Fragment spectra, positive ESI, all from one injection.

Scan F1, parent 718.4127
70-100%: 280.166 [C14H22N3O3+] 298.175 [C14H24N3O4+] 472.277 [C21H38N5O7+]
30-70%: 167.081 [C8H11N2O2+] 185.093 247.144 [C14H19N2O2+] 397.244 473.276
10-30%: 120.081 [C8H10N+] 175.108 [C7H15N2O3+] 213.159 [C11H21N2O2+] 219.147 270.180 [C13H24N3O3+] 271.183 281.167 288.192 299.179 344.199 369.250 [C18H33N4O4+] 398.246 413.217 431.229 [C22H31N4O5+] 526.306 [C33H40N3O3+] 544.314 643.379 [C33H51N6O7+ (C2H5NO2 lost)] 718.410 [C35H56N7O9+ (precursor)]
0-10%: 168.086 185.166 252.171 [C13H22N3O2+] 315.204 332.155 [C12H22N5O6+] 474.280 516.318 527.300 545.314 619.349
Assignment: Ion C35H56N7O9+, likely [M+H]+ of C35H55N7O9; structure open. Likely class: Polypeptides. (p = 0.95). Observed at 3.6 min.
Chance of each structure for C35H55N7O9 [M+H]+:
- CC(C)CC(NC(=O)C(CO)NC(=O)C1CCCN1C(=O)C(Cc1ccccc1)NC(=O)C(N)C(C)C)C(=O)NC(C(=O)NCC(=O)O)C(C)C (in silico) (14%)
- none of these (86%)

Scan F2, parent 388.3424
70-100%: 292.300 [C20H38N+ (C2H8O4 lost)] 310.311 [C20H40NO+ (C2H6O3 lost)]
10-30%: 293.306 298.307 311.323 312.321 328.324
0-10%: 96.089 105.073 109.099 115.963 135.120 136.078 148.961 151.984 153.125 163.054 165.164 [C12H21+] 167.021 170.967 179.177 185.131 [C14H17+] 197.192 199.141 204.976 212.996 229.932 244.208 265.936 275.278 283.333 333.793 334.307 353.960 373.966 385.235
Assignment: Composition C22H46NO4+; not identified further. (p = 0.90). Observed at 7.3 min.

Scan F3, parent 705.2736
70-100%: 443.161 461.170
30-70%: 578.214
10-30%: 253.135 462.175 543.179 [C36H23N4O2+] 560.203 579.214 677.279 [C37H35F2N8O3+ (CO lost)]
0-10%: 84.086 166.083 167.080 201.121 209.043 236.106 254.136 298.107 299.165 308.180 [C21H23FN+] 388.061 417.178 444.155 463.173 490.156 492.172 516.231 532.207 542.185 542.223 553.195 561.190 562.190 616.228 676.293 688.258 705.280 [C38H35F2N8O4+ (precursor)]
Assignment: Best formula C38H34F2N8O4 as [M+H]+; not identified further. Observed at 3.6 min.

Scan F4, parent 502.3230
70-100%: 173.129 [C8H17N2O2+] 183.112 [C9H15N2O2+] 201.123 [C9H17N2O3+] 296.195 [C15H26N3O3+]
30-70%: 86.097 [C5H12N+] 189.124 199.181 [C11H23N2O+] 227.173 297.198 314.210 [C20H28NO2+]
10-30%: 125.110 158.115 159.119 202.128 231.137 [C15H19O2+] 268.198 [C9H26N5O4+]
0-10%: 84.049 128.121 129.095 132.099 135.118 [C10H15+] 143.118 [C7H15N2O+] 145.101 [C11H13+] 157.106 160.126 201.156 209.132 [C16H17+] 235.118 251.179 [C19H23+] 255.167 302.206 [C14H28N3O4+] 389.233 396.465 399.301 405.274 427.292
Assignment: Ion C23H44N5O7+, likely [M+H]+ of C23H43N5O7; structure open. (p = 0.94). Observed at 3.5 min.

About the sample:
Source: Mus musculus
Instrument: impact
Study design: Mouse caecum tissue extracts were profiled by untargeted LC-MS/MS to study metabolites linked to intestinal FXR agonism and colon cancer. Runs include healthy caecum samples, colorectal cancer samples, solvent blanks, wash runs and standard mixes.
Health: healthy
Method: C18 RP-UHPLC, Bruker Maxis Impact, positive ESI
Extract: methanol-water (1:1)
Material: caecum tissue
Project: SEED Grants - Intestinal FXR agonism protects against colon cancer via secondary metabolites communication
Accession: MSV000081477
